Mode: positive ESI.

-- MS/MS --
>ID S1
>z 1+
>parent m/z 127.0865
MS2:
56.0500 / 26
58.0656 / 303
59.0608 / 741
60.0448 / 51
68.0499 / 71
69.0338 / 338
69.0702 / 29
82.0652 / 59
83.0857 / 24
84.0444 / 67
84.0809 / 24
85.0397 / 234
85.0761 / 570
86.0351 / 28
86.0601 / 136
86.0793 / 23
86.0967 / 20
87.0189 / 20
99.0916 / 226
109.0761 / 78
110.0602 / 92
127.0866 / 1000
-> The ion is C6H11N2O+. Observed at 2.7 min.
Assigned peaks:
127.0866 C6H11N2O+ precursor
110.0602 C6H8NO+
109.0761 C6H9N2+
99.0916 C5H11N2+
86.0601 C4H8NO+
85.0761 C4H9N2+
85.0397 C3H5N2O+
84.0444 C4H6NO+
82.0652 C5H8N+
69.0338 C4H5O+
68.0499 C4H6N+
60.0448 C2H6NO+
59.0608 C2H7N2+
58.0656 C3H8N+

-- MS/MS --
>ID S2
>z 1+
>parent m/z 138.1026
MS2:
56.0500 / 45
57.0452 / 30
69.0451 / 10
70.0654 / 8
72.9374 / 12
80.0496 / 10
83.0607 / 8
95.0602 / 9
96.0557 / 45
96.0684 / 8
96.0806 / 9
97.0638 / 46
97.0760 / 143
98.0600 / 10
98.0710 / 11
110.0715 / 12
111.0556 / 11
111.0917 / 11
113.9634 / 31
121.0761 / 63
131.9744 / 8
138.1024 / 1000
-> The ion is C7H12N3+. Observed at 2.9 min.
Assigned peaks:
138.1024 C7H12N3+ precursor
121.0761 C7H9N2+
111.0917 C6H11N2+
110.0715 C5H8N3+
98.0710 C4H8N3+
97.0760 C5H9N2+
96.0806 C6H10N+
96.0557 C4H6N3+
95.0602 C5H7N2+
83.0607 C4H7N2+
80.0496 C5H6N+
70.0654 C4H8N+
69.0451 C3H5N2+
57.0452 C2H5N2+
56.0500 C3H6N+

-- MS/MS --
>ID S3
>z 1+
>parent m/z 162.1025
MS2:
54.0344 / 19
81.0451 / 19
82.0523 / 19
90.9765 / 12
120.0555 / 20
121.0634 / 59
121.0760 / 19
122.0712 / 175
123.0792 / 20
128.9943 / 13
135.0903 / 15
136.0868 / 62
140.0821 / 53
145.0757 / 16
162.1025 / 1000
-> The ion is C9H12N3+. Observed at 3.1 min.
Assigned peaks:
162.1025 C9H12N3+ precursor
145.0757 C9H9N2+
136.0868 C7H10N3+
123.0792 C6H9N3+•
122.0712 C6H8N3+
121.0760 C7H9N2+
121.0634 C6H7N3+•
120.0555 C6H6N3+
81.0451 C4H5N2+
54.0344 C3H4N+

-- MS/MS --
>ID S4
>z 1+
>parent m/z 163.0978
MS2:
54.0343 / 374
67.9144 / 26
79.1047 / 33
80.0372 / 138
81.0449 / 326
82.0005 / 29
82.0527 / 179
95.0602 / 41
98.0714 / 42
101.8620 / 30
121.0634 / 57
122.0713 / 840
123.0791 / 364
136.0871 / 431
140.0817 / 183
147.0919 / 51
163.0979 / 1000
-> The ion is C8H11N4+. Observed at 4.1 min.
Assigned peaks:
163.0979 C8H11N4+ precursor
136.0871 C7H10N3+
123.0791 C6H9N3+•
122.0713 C6H8N3+
98.0714 C4H8N3+
95.0602 C5H7N2+
81.0449 C4H5N2+
80.0372 C4H4N2+•
54.0343 C3H4N+

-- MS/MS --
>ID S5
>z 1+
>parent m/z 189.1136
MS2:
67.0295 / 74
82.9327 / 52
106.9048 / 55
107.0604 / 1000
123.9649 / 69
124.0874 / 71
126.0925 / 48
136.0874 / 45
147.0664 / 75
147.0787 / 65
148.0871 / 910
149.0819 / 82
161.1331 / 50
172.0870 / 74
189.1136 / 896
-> The ion is C10H13N4+. Observed at 3.8 min.
Assigned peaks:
189.1136 C10H13N4+ precursor
172.0870 C10H10N3+
149.0819 C7H9N4+
148.0871 C8H10N3+
147.0664 C7H7N4+
136.0874 C7H10N3+
124.0874 C6H10N3+
107.0604 C6H7N2+
67.0295 C3H3N2+

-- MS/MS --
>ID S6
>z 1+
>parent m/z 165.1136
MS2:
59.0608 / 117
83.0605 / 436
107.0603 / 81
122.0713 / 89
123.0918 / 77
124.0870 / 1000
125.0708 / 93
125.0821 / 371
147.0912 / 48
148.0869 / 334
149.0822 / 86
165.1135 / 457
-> The ion is C8H13N4+. Observed at 3.0 min.
Assigned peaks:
165.1135 C8H13N4+ precursor
149.0822 C7H9N4+
148.0869 C8H10N3+
125.0821 C5H9N4+
124.0870 C6H10N3+
123.0918 C7H11N2+
122.0713 C6H8N3+
107.0603 C6H7N2+
83.0605 C4H7N2+
59.0608 C2H7N2+

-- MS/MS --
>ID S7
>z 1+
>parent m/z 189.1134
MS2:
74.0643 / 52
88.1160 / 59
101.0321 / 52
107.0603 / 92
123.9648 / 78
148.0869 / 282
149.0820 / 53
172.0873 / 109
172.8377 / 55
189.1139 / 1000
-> The ion is C10H13N4+. Observed at 3.3 min.
Assigned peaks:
189.1139 C10H13N4+ precursor
172.0873 C10H10N3+
149.0820 C7H9N4+
148.0869 C8H10N3+
107.0603 C6H7N2+

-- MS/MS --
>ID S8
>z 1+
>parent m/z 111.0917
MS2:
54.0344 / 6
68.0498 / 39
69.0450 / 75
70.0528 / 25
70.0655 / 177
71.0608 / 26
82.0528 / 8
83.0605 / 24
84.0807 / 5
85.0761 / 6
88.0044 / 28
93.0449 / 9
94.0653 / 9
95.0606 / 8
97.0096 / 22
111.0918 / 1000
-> The ion is C6H11N2+. Observed at 3.7 min.
Assigned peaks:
111.0918 C6H11N2+ precursor
95.0606 C5H7N2+
94.0653 C6H8N+
83.0605 C4H7N2+
71.0608 C3H7N2+
70.0655 C4H8N+
69.0450 C3H5N2+
68.0498 C4H6N+

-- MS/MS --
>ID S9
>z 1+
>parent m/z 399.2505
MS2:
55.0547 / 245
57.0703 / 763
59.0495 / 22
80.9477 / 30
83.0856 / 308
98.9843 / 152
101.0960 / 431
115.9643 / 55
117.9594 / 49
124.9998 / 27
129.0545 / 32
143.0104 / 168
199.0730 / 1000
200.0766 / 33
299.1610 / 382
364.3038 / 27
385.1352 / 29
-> [M+H]+ of C18H39O7P: Tri(butoxyethyl)phosphate, CCCCOCCOP(=O)(OCCOCCCC)OCCOCCCC, or an isomer much like it. Class: Organic phosphoric acids and derivatives. Observed at 2.6 min.
Assigned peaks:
299.1610 C12H28O6P+
199.0730 C6H16O5P+
143.0104 C2H8O5P+
101.0960 C6H13O+
98.9843 H4O4P+
83.0856 C6H11+
57.0703 C4H9+
55.0547 C4H7+
Chance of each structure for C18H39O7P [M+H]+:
Tri(butoxyethyl)phosphate, CCCCOCCOP(=O)(OCCOCCCC)OCCOCCCC (0.48)
not listed (0.52)

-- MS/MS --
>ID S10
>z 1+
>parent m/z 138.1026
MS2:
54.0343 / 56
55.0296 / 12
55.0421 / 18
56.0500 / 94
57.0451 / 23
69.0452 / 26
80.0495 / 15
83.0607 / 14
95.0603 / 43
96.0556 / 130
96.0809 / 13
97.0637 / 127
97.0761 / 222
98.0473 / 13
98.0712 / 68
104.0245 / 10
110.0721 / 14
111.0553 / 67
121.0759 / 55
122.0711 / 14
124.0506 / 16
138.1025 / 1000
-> The ion is C7H12N3+. Observed at 4.1 min.
Assigned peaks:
138.1025 C7H12N3+ precursor
122.0711 C6H8N3+
121.0759 C7H9N2+
110.0721 C5H8N3+
98.0712 C4H8N3+
97.0761 C5H9N2+
96.0809 C6H10N+
96.0556 C4H6N3+
95.0603 C5H7N2+
83.0607 C4H7N2+
80.0495 C5H6N+
69.0452 C3H5N2+
57.0451 C2H5N2+
56.0500 C3H6N+
55.0296 C2H3N2+
54.0343 C3H4N+

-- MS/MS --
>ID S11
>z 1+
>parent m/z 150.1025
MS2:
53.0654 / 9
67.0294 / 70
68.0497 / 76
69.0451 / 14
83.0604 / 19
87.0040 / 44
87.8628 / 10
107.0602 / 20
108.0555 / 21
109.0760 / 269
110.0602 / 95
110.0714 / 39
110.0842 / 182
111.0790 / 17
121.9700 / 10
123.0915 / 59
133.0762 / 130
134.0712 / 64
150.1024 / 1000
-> The ion is C8H12N3+. Observed at 2.8 min.
Assigned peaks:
150.1024 C8H12N3+ precursor
134.0712 C7H8N3+
133.0762 C8H9N2+
123.0915 C7H11N2+
110.0714 C5H8N3+
109.0760 C6H9N2+
108.0555 C5H6N3+
107.0602 C6H7N2+
83.0604 C4H7N2+
69.0451 C3H5N2+
68.0497 C4H6N+
67.0294 C3H3N2+

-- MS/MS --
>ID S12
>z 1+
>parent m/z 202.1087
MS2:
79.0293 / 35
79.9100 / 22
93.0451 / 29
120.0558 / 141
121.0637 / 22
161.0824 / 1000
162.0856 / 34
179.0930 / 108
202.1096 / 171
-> The ion is C10H12N5+. Observed at 3.6 min.
Assigned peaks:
202.1096 C10H12N5+ precursor
161.0824 C8H9N4+
120.0558 C6H6N3+

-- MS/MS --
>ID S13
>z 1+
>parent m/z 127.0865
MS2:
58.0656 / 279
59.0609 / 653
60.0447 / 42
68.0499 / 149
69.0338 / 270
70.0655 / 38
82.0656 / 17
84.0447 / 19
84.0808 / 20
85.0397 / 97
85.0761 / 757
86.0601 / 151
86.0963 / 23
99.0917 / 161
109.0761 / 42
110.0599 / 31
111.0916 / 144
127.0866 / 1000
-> The ion is C6H11N2O+. Observed at 3.2 min.
Assigned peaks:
127.0866 C6H11N2O+ precursor
110.0599 C6H8NO+
109.0761 C6H9N2+
99.0917 C5H11N2+
86.0601 C4H8NO+
85.0761 C4H9N2+
85.0397 C3H5N2O+
70.0655 C4H8N+
69.0338 C4H5O+
68.0499 C4H6N+
60.0447 C2H6NO+
59.0609 C2H7N2+
58.0656 C3H8N+

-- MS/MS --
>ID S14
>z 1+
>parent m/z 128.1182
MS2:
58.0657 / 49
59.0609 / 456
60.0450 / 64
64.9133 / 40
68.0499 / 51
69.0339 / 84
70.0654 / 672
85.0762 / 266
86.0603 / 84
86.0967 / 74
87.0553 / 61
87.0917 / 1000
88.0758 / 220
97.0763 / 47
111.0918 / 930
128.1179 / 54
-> The ion is C6H14N3+. Observed at 4.1 min.
Assigned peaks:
128.1179 C6H14N3+ precursor
111.0918 C6H11N2+
97.0763 C5H9N2+
87.0917 C4H11N2+
86.0967 C5H12N+
85.0762 C4H9N2+
70.0654 C4H8N+
68.0499 C4H6N+
59.0609 C2H7N2+
58.0657 C3H8N+

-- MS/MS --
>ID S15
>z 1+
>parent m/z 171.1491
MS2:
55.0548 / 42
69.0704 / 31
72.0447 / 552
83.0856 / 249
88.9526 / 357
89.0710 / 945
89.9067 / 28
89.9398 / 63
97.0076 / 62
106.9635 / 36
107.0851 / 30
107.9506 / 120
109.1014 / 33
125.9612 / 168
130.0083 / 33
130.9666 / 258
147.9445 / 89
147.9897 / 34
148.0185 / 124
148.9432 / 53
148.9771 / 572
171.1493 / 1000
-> The ion is C9H19N2O+. Observed at 2.3 min.
Assigned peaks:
171.1493 C9H19N2O+ precursor
89.0710 C3H9N2O+
83.0856 C6H11+
72.0447 C3H6NO+
55.0548 C4H7+
Chance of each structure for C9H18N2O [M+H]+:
3-Cyclohexyl-1,1-dimethylurea, CN(C)C(=O)NC1CCCCC1 (0.37)
not listed (0.63)

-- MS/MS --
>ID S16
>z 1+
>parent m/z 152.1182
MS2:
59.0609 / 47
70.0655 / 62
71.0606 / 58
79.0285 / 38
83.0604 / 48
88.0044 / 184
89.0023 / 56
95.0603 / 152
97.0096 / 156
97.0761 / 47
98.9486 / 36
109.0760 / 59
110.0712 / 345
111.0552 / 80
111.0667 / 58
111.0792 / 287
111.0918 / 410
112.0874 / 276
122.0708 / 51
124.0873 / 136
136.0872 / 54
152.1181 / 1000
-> The ion is C8H14N3+. Observed at 3.8 min.
Assigned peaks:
152.1181 C8H14N3+ precursor
136.0872 C7H10N3+
124.0873 C6H10N3+
122.0708 C6H8N3+
112.0874 C5H10N3+
111.0918 C6H11N2+
110.0712 C5H8N3+
109.0760 C6H9N2+
97.0761 C5H9N2+
95.0603 C5H7N2+
83.0604 C4H7N2+
79.0285 C4H3N2+
71.0606 C3H7N2+
70.0655 C4H8N+
59.0609 C2H7N2+

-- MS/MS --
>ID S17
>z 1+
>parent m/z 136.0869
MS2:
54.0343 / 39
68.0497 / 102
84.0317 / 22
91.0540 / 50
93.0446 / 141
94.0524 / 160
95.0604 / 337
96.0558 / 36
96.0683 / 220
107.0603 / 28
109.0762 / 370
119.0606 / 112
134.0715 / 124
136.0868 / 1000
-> The ion is C7H10N3+. Observed at 3.5 min.
Assigned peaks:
136.0868 C7H10N3+ precursor
119.0606 C7H7N2+
109.0762 C6H9N2+
107.0603 C6H7N2+
95.0604 C5H7N2+
94.0524 C5H6N2+•
93.0446 C5H5N2+
68.0497 C4H6N+
54.0343 C3H4N+

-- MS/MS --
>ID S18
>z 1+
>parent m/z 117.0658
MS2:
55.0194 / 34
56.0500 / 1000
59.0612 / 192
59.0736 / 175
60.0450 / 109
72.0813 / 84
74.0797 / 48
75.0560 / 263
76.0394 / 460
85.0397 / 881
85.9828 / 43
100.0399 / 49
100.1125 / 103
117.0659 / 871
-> The ion is C4H9N2O2+. Observed at 3.0 min.
Assigned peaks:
117.0659 C4H9N2O2+ precursor
100.0399 C4H6NO2+
85.0397 C3H5N2O+
76.0394 C2H6NO2+
75.0560 C2H7N2O+
60.0450 C2H6NO+
59.0612 C2H7N2+
56.0500 C3H6N+

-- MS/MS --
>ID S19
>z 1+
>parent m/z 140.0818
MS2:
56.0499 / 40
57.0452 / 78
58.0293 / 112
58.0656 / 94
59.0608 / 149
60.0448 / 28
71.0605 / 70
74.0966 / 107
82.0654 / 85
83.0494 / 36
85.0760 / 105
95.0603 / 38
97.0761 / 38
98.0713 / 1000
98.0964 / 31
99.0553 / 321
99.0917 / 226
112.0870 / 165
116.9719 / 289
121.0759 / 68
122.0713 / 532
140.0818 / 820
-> The ion is C6H10N3O+. Observed at 2.8 min.
Assigned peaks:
140.0818 C6H10N3O+ precursor
122.0713 C6H8N3+
112.0870 C5H10N3+
99.0553 C4H7N2O+
98.0713 C4H8N3+
85.0760 C4H9N2+
82.0654 C5H8N+
71.0605 C3H7N2+
59.0608 C2H7N2+
58.0656 C3H8N+
58.0293 C2H4NO+
57.0452 C2H5N2+

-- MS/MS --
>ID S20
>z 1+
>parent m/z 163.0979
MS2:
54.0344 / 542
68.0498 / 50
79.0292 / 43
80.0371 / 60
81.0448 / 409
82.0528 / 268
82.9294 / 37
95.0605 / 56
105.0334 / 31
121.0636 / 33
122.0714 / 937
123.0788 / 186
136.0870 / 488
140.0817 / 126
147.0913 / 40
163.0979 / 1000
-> The ion is C8H11N4+. Observed at 3.6 min.
Assigned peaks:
163.0979 C8H11N4+ precursor
136.0870 C7H10N3+
123.0788 C6H9N3+•
122.0714 C6H8N3+
95.0605 C5H7N2+
81.0448 C4H5N2+
79.0292 C4H3N2+
68.0498 C4H6N+
54.0344 C3H4N+

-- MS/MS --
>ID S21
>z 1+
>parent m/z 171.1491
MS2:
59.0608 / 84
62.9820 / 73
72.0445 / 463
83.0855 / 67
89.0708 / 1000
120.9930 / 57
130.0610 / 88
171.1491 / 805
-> C9H19N2O+; most likely C9H18N2O as [M+H]+. No structure assigned. Observed at 3.3 min.
Assigned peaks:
171.1491 C9H19N2O+ precursor
89.0708 C3H9N2O+
83.0855 C6H11+
72.0445 C3H6NO+
59.0608 C2H7N2+
Chance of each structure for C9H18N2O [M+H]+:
3-Cyclohexyl-1,1-dimethylurea, CN(C)C(=O)NC1CCCCC1 (0.26)
not listed (0.74)

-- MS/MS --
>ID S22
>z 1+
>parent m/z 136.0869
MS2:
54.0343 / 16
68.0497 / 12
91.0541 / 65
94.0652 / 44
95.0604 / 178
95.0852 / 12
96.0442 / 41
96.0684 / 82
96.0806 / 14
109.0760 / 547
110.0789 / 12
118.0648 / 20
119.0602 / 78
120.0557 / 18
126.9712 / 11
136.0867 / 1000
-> The ion is C7H10N3+. Observed at 2.6 min.
Assigned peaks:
136.0867 C7H10N3+ precursor
119.0602 C7H7N2+
109.0760 C6H9N2+
95.0604 C5H7N2+
94.0652 C6H8N+

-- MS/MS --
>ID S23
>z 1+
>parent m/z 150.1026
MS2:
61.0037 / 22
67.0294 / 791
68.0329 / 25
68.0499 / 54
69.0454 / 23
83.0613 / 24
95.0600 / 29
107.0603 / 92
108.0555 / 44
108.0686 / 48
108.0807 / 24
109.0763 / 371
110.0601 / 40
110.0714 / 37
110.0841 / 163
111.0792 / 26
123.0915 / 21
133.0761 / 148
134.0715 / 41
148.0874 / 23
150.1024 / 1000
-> The ion is C8H12N3+. Observed at 4.1 min.
Assigned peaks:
150.1024 C8H12N3+ precursor
134.0715 C7H8N3+
133.0761 C8H9N2+
110.0714 C5H8N3+
109.0763 C6H9N2+
108.0555 C5H6N3+
107.0603 C6H7N2+
68.0499 C4H6N+
67.0294 C3H3N2+

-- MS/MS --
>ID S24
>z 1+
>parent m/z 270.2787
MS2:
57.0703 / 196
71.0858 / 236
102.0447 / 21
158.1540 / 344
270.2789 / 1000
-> C17H36NO+; most likely C17H35NO as [M+H]+. No structure assigned. Observed at 2.7 min.
Assigned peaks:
270.2789 C17H36NO+ precursor
158.1540 C9H20NO+
71.0858 C5H11+
57.0703 C4H9+
Chance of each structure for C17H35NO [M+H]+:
N,N-bis(2-ethylhexyl)formamide, CCCCC(CC)CN(C=O)CC(CC)CCCC (0.15)
N,N-dioctylformamide, CCCCCCCCN(C=O)CCCCCCCC (0.06)
N-octylnonanamide, CCCCCCCCNC(=O)CCCCCCCC (0.04)
not listed (0.75)

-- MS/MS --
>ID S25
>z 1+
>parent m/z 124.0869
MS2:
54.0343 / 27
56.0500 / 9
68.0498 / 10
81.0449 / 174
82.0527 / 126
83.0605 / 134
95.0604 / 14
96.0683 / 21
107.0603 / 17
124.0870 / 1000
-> The ion is C6H10N3+. Observed at 3.8 min.
Assigned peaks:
124.0870 C6H10N3+ precursor
107.0603 C6H7N2+
95.0604 C5H7N2+
83.0605 C4H7N2+
81.0449 C4H5N2+
68.0498 C4H6N+
56.0500 C3H6N+
54.0343 C3H4N+

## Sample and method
MS platform: Q Exactive
Method: C18 RP-UHPLC positive mode, Q Exactive
Run type: blank
Project: SEED Grants - - Urine
